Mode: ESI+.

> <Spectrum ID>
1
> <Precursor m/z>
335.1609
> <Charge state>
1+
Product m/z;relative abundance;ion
138.091;2.3;
214.123;3.3;
218.770;12.6;
229.134;12.4;C14H17N2O+
243.113;3.5;
257.129;100.0;C15H17N2O2+
259.144;3.4;
285.123;19.5;C16H17N2O3+
303.134;22.2;C16H19N2O4+
END
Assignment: Likely formula C17H22N2O5 ([M+H]+, ion C17H23N2O5+). Confidence 0.91. Retention 6.9 min.

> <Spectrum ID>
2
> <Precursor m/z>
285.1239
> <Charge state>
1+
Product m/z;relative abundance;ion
62.036;6.2;
198.092;5.4;C13H12NO+
212.107;16.8;C14H14NO+
214.126;5.5;
215.081;24.5;C12H11N2O2+
215.118;9.6;C13H15N2O+
228.090;12.8;C13H12N2O2+•
229.097;10.7;C13H13N2O2+
229.134;13.6;C14H17N2O+
240.103;9.0;C15H14NO2+
242.105;13.5;C14H14N2O2+•
243.113;84.7;C14H15N2O2+
249.905;5.2;
257.129;71.9;C15H17N2O2+
268.977;14.4;
270.977;10.2;
285.123;100.0;precursor
END
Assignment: Composition C16H17N2O3+; not identified further. Confidence 0.99. Possibly an in-source product of scan 1. Retention 6.9 min.

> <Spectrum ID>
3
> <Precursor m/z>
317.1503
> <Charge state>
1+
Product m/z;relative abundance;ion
106.066;2.4;
134.060;5.8;C8H8NO+
152.071;9.1;C8H10NO2+
188.108;3.3;
201.139;6.1;C13H17N2+
214.109;2.5;
226.123;2.6;
229.108;3.7;
229.134;100.0;C14H17N2O+
243.150;5.1;C15H19N2O+
255.150;7.9;C16H19N2O+
257.129;46.8;C15H17N2O2+
261.161;2.9;
271.144;33.5;C16H19N2O2+
289.155;27.2;C16H21N2O3+
299.139;14.5;C17H19N2O3+
END
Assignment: Likely formula C17H20N2O4 ([M+H]+, ion C17H21N2O4+). Likely class: Tetrapyrroles and derivatives. Confidence 0.86. Retention 7.3 min.
Structure candidates for C17H20N2O4 [M+H]+, most likely first: CCC1=C(C)C(=O)NC1=Cc1[nH]c(C=O)c(CCC(=O)O)c1C (in silico): 11%; CCC1=C(C)C(=Cc2[nH]c(C=O)c(CCC(=O)O)c2C)NC1=O (in silico): 5%; something else: 84%

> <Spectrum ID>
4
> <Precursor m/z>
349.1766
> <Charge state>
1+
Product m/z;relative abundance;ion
142.988;3.9;
224.787;8.2;
229.133;10.6;C14H17N2O+
243.113;16.1;C14H15N2O2+
257.129;73.8;C15H17N2O2+
285.124;100.0;C16H17N2O3+
317.150;13.8;C17H21N2O4+
END
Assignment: Likely formula C18H24N2O5 ([M+H]+, ion C18H25N2O5+). Confidence 0.92. Retention 8.1 min.

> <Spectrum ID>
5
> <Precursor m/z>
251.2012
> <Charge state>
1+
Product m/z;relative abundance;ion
55.055;8.1;C4H7+
57.034;18.8;C3H5O+
67.055;50.3;C5H7+
69.071;10.1;C5H9+
79.055;13.1;C6H7+
81.071;80.6;C6H9+
83.086;17.0;C6H11+
93.070;21.3;C7H9+
95.086;100.0;C7H11+
97.102;13.5;C7H13+
107.086;11.1;C8H11+
109.102;63.0;C8H13+
111.082;8.5;C7H11O+
119.086;8.4;C9H11+
121.102;16.2;C9H13+
123.117;10.6;C9H15+
125.097;18.3;C8H13O+
133.102;12.2;C10H13+
135.118;10.8;C10H15+
145.101;6.2;
149.133;7.1;C11H17+
159.118;7.5;
161.133;26.9;C12H17+
163.113;6.6;C11H15O+
175.149;9.0;C13H19+
215.180;12.1;C16H23+
233.191;9.6;C16H25O+
251.201;20.0;precursor
END
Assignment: Composition C16H27O2+; not identified further. Likely class: Fatty Acyls. Confidence 1.00. Retention 8.2 min.

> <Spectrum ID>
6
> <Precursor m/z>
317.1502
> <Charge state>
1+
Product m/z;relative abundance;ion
134.061;5.5;C8H8NO+
152.070;7.8;C8H10NO2+
174.092;3.8;
188.108;3.2;
201.139;3.8;
212.107;2.2;
214.110;2.7;
224.763;2.6;
229.134;100.0;C14H17N2O+
243.149;4.6;C15H19N2O+
253.133;2.1;
255.151;7.9;C16H19N2O+
257.129;51.2;C15H17N2O2+
261.161;2.7;
271.144;34.3;C16H19N2O2+
289.155;33.4;C16H21N2O3+
299.139;14.4;C17H19N2O3+
END
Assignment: Likely formula C17H20N2O4 ([M+H]+, ion C17H21N2O4+). Likely class: Tetrapyrroles and derivatives. Confidence 0.86. Retention 8.4 min.
Structure candidates for C17H20N2O4 [M+H]+, most likely first: CCC1=C(C)C(=O)NC1=Cc1[nH]c(C=O)c(CCC(=O)O)c1C (in silico): 11%; CCC1=C(C)C(=Cc2[nH]c(C=O)c(CCC(=O)O)c2C)NC1=O (in silico): 5%; something else: 84%

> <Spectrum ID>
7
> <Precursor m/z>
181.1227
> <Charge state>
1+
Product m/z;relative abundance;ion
55.055;8.4;C4H7+
81.070;11.9;C6H9+
83.086;6.3;C6H11+
93.070;11.9;C7H9+
95.086;13.0;C7H11+
107.086;18.2;C8H11+
121.101;16.4;C9H13+
135.117;42.0;C10H15+
139.075;9.3;C8H11O2+
145.101;6.9;C11H13+
163.112;34.4;C11H15O+
163.148;5.8;
181.122;100.0;precursor
END
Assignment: [M+H]+, C11H16O2, O=C1C=C2C(C)(C)CCCC2(C)O1, Dihydroactinidiolide [level 2]. Compound class: Organoheterocyclic compounds > Benzofurans. Retention 9.0 min.

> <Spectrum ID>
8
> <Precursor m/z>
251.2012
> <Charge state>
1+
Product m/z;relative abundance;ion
55.055;6.1;C4H7+
57.034;6.1;C3H5O+
67.055;58.7;C5H7+
69.070;7.6;C5H9+
79.055;6.3;C6H7+
81.071;75.6;C6H9+
83.086;10.1;C6H11+
85.065;6.4;C5H9O+
91.056;4.6;
93.071;15.8;C7H9+
95.086;100.0;C7H11+
105.071;5.1;C8H9+
107.086;12.2;C8H11+
109.102;76.0;C8H13+
121.102;5.5;C9H13+
123.117;15.9;C9H15+
133.102;6.6;C10H13+
135.117;12.1;C10H15+
137.096;5.6;C9H13O+
161.133;5.2;C12H17+
161.996;4.8;
172.122;5.2;
215.179;6.4;C16H23+
221.277;15.9;
233.190;5.9;C16H25O+
251.200;18.2;precursor
END
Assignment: Composition C16H27O2+; not identified further. Likely class: Fatty Acyls. Confidence 1.00. Retention 9.2 min.

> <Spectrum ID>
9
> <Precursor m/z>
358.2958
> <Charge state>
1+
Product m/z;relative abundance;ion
74.097;100.0;C4H12N+
99.017;6.0;
130.849;6.2;
245.921;5.9;
303.312;5.9;
END
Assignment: Composition C20H40NO4+; not identified further. Confidence 0.92. Retention 9.4 min.

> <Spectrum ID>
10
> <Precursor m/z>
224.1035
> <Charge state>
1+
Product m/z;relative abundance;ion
53.003;11.0;C3HO+
58.029;11.5;C2H4NO+
69.009;5.4;C2HN2O+
79.055;24.4;C6H7+
81.071;98.6;C6H9+
82.029;15.5;C4H4NO+
84.045;14.4;C4H6NO+
98.060;9.0;C5H8NO+
101.035;53.1;C3H5N2O2+
124.075;5.6;C7H10NO+
139.051;6.3;C6H7N2O2+
141.066;87.5;C6H9N2O2+
144.041;100.0;C4H6N3O3+
177.956;6.3;
184.072;8.3;C7H10N3O3+
224.102;40.3;precursor
END
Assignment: Likely formula C10H13N3O3 ([M+H]+, ion C10H14N3O3+). Confidence 0.97. Retention 9.5 min.

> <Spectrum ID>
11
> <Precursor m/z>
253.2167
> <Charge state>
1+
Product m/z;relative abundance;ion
55.055;41.5;C4H7+
57.034;16.3;C3H5O+
57.071;20.4;C4H9+
67.055;29.7;C5H7+
69.071;100.0;C5H9+
71.050;7.8;C4H7O+
71.086;7.3;C5H11+
81.071;70.9;C6H9+
83.086;50.5;C6H11+
85.065;9.7;C5H9O+
91.055;9.5;C7H7+
93.070;12.6;C7H9+
95.086;76.0;C7H11+
97.102;44.5;C7H13+
107.086;11.0;C8H11+
109.102;43.2;C8H13+
111.117;15.5;C8H15+
119.086;7.6;C9H11+
121.102;14.0;C9H13+
123.117;14.4;C9H15+
133.101;9.2;C10H13+
135.117;18.5;C10H15+
139.112;6.5;C9H15O+
147.118;10.9;
161.133;13.8;
197.118;6.7;
217.194;8.4;
220.821;9.8;
END
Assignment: Composition C16H29O2+; not identified further. Likely class: Fatty Acyls. Confidence 1.00. Retention 9.9 min.

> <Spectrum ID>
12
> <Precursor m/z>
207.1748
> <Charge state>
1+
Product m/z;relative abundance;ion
55.055;7.4;C4H7+
57.071;10.6;C4H9+
67.055;37.7;C5H7+
69.071;12.0;C5H9+
71.050;10.0;C4H7O+
79.055;12.2;C6H7+
81.071;39.8;C6H9+
85.065;21.9;C5H9O+
91.055;17.4;C7H7+
93.071;24.0;C7H9+
95.086;41.8;C7H11+
97.065;9.4;C6H9O+
105.070;16.8;C8H9+
107.086;32.6;C8H11+
109.102;52.3;C8H13+
119.086;36.4;C9H11+
121.102;21.6;C9H13+
123.080;7.0;C8H11O+
123.117;25.6;C9H15+
133.101;55.5;C10H13+
135.118;10.1;C10H15+
137.096;9.5;C9H13O+
147.117;26.0;C11H15+
149.133;12.4;C11H17+
161.133;16.2;C12H17+
163.148;16.6;C12H19+
189.164;100.0;C14H21+
207.175;70.9;precursor
END
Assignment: Composition C14H23O+; not identified further. Confidence 1.00. Retention 10.2 min.

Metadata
Source: Synechococcus elongatus
Acquired on: Q Exactive HF
Genotype: wild type
Extract: 20% methanol
Treatment: CutA protein flow injection
Study: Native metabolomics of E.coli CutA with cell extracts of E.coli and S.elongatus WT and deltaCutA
